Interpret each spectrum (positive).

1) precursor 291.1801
83.0493 ... 12 = C5H7O+
89.0598 ... 12 = C4H9O2+
101.0598 ... 56 = C5H9O2+
109.0649 ... 7 = C7H9O+
111.0441 ... 78 = C6H7O2+
129.0547 ... 100
135.0805 ... 10 = C9H11O+
147.0653 ... 100 = C6H11O4+
155.0704 ... 9 = C8H11O3+
163.1329 ... 10 = C8H19O3+
173.0812 ... 25 = C8H13O4+
201.1120 ... 8 = C10H17O4+
273.1486 ... 6
273.1843 ... 9
Annotation: C14H27O6+; most likely C14H26O6 as [M+H]+. No structure assigned. Class: Fatty Acyls. Observed at 462 s.

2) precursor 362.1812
83.0492 ... 4
83.0856 ... 2
101.0596 ... 2
111.0441 ... 10 = C6H7O2+
127.0753 ... 2
129.0545 ... 1
155.0703 ... 55 = C8H11O3+
173.0809 ... 42 = C8H13O4+
199.0964 ... 2
217.1072 ... 25 = C10H17O5+
345.1545 ... 100 = C16H25O8+
Annotation: C16H28NO8+; most likely C16H24O8 as [M+NH4]+. No structure assigned. Class: Carboxylic acids and derivatives. Observed at 463 s.
Candidates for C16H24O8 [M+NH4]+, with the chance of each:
  1,4,11,14-tetraoxacycloicosane-5,10,15,20-tetrone, O=C1CCCCC(=O)OCCOC(=O)CCCCC(=O)OCCO1, p=0.44
  1,6,11,16-tetraoxacycloicosane-2,5,12,15-tetrone, O=C1CCC(=O)OCCCCOC(=O)CCC(=O)OCCCCO1, p=0.03
  not listed, p=0.53

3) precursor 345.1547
83.0493 ... 11 = C5H7O+
83.0857 ... 3
89.0234 ... 2
101.0598 ... 5 = C5H9O2+
111.0441 ... 25 = C6H7O2+
113.0598 ... 3
127.0755 ... 6 = C7H11O2+
129.0547 ... 3
137.0598 ... 2
155.0704 ... 100 = C8H11O3+
173.0810 ... 71 = C8H13O4+
199.0965 ... 3
217.1073 ... 34 = C10H17O5+
345.1547 ... 60 = precursor
Annotation: Ion formula C16H25O8+; adduct and structure open. Observed at 464 s.

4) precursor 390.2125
83.0494 ... 6 = C5H7O+
101.0598 ... 7 = C5H9O2+
111.0441 ... 24 = C6H7O2+
129.0546 ... 15
147.0653 ... 8 = C6H11O4+
155.0704 ... 45 = C8H11O3+
155.1062 ... 7 = C9H15O2+
173.0811 ... 100 = C8H13O4+
183.1016 ... 5 = C10H15O3+
227.1273 ... 9 = C12H19O4+
345.1550 ... 7 = C16H25O8+
355.1505 ... 5
355.1906 ... 6
373.1869 ... 77 = C18H29O8+
Annotation: C18H32NO8+; most likely C18H28O8 as [M+NH4]+. No structure assigned. Class: Carboxylic acids and derivatives. Observed at 464 s.
Candidates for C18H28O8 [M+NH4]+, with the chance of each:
  O=C1CCCCC(=O)OCCOC(=O)CCCCC(=O)OCCCCO1 (in silico), p=0.11
  not listed, p=0.89

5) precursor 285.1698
79.0544 ... 4
93.0699 ... 5 = C7H9+
105.0699 ... 2
107.0855 ... 10 = C8H11+
111.0441 ... 89 = C6H7O2+
119.0855 ... 2
121.1012 ... 23 = C9H13+
131.0856 ... 14 = C10H11+
149.0962 ... 100 = C10H13O+
167.1067 ... 21 = C10H15O2+
177.0911 ... 19
195.1016 ... 72 = C11H15O3+
213.1122 ... 12 = C11H17O4+
285.1699 ... 8 = precursor
Annotation: Ion formula C15H25O5+; adduct and structure open. Observed at 465 s.

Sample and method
Source given for the study: environmental samples
Mass spectrometer: Q Exactive
Study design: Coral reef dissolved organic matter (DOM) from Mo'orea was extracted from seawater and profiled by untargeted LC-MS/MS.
Setting: coral reef, Mo'orea
Method: Q Exactive LC-MS/MS, PPL extract
Material: seawater DOM (PPL extract)
Title: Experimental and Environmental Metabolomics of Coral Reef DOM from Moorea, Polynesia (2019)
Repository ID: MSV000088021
